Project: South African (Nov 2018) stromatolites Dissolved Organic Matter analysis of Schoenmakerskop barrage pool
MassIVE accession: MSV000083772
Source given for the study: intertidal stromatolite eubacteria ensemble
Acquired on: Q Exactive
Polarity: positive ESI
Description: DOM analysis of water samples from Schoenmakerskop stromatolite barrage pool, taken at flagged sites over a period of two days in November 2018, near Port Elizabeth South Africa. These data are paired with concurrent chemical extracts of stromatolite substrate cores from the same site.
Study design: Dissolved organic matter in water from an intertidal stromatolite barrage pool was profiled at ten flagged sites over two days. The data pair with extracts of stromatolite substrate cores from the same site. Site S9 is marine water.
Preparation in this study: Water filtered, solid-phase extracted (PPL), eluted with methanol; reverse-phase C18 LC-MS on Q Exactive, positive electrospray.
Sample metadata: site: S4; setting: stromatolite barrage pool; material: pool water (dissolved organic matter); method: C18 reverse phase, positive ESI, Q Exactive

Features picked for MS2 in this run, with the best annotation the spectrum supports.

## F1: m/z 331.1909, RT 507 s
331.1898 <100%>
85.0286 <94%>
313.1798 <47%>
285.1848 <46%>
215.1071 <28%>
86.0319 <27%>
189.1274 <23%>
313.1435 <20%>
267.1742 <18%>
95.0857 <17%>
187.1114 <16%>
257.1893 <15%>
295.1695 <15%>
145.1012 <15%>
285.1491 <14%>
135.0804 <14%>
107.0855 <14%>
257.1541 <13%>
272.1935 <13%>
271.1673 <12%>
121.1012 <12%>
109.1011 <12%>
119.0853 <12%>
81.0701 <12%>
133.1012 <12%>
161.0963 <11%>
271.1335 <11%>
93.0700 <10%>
Ion formula C20H27O4+; adduct and structure open.
Annotated peaks: 331.1898 precursor; 313.1798 C20H25O3+ (H2O lost); 295.1695 C20H23O2+ (2 H2O lost); 285.1848 C19H25O2+ (CH2O2 lost); 285.1491 C18H21O3+ (C2H6O lost); 271.1335 C17H19O3+ (C3H8O lost); 267.1742 C19H23O+ (CH2O2 + H2O lost); 257.1893 C18H25O+ (C2H2O3 lost); 257.1541 C17H21O2+ (C3H6O2 lost); 215.1071 C14H15O2+; 189.1274 C13H17O+; 187.1114 C13H15O+; 161.0963 C11H13O+; 145.1012 C11H13+; 135.0804 C9H11O+; 133.1012 C10H13+; 119.0853 C9H11+; 109.1011 C8H13+; 107.0855 C8H11+; 95.0857 C7H11+; 93.0700 C7H9+; 85.0286 C4H5O2+; 81.0701 C6H9+

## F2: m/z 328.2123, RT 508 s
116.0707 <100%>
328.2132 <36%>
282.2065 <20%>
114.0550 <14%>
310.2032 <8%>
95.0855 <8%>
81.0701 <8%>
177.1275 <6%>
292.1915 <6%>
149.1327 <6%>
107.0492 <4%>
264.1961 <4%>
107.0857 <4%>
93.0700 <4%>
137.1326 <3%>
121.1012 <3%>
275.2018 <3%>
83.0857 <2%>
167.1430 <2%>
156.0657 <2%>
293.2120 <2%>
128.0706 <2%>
Ion formula C17H30NO5+; adduct and structure open. Likely class: Carboxylic acids and derivatives.
Annotated peaks: 328.2132 precursor; 292.1915 C17H26NO3+ (2 H2O lost); 282.2065 C16H28NO3+ (CH2O2 lost); 264.1961 C16H26NO2+ (CH2O2 + H2O lost); 177.1275 C12H17O+; 149.1327 C11H17+; 116.0707 C5H10NO2+; 114.0550 C5H8NO2+; 107.0857 C8H11+; 107.0492 C7H7O+; 95.0855 C7H11+; 81.0701 C6H9+

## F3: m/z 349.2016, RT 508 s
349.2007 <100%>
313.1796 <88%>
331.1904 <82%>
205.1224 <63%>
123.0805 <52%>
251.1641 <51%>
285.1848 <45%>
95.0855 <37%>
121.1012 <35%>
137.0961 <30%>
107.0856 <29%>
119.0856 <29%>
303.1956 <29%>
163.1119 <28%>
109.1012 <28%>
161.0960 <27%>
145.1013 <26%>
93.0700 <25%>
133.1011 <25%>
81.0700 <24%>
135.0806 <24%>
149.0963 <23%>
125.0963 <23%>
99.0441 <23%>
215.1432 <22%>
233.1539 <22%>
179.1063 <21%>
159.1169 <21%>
Ion formula C20H29O5+; adduct and structure open.
Annotated peaks: 349.2007 precursor; 331.1904 C20H27O4+ (H2O lost); 313.1796 C20H25O3+ (2 H2O lost); 303.1956 C19H27O3+ (CH2O2 lost); 285.1848 C19H25O2+ (CH2O2 + H2O lost); 251.1641 C15H23O3+ (C5H6O2 lost); 233.1539 C15H21O2+; 215.1432 C15H19O+; 205.1224 C13H17O2+; 179.1063 C11H15O2+; 163.1119 C11H15O+; 161.0960 C11H13O+; 159.1169 C12H15+; 149.0963 C10H13O+; 145.1013 C11H13+; 137.0961 C9H13O+; 135.0806 C9H11O+; 133.1011 C10H13+; 125.0963 C8H13O+; 119.0856 C9H11+; 109.1012 C8H13+; 107.0856 C8H11+; 99.0441 C5H7O2+; 95.0855 C7H11+; 93.0700 C7H9+; 81.0700 C6H9+
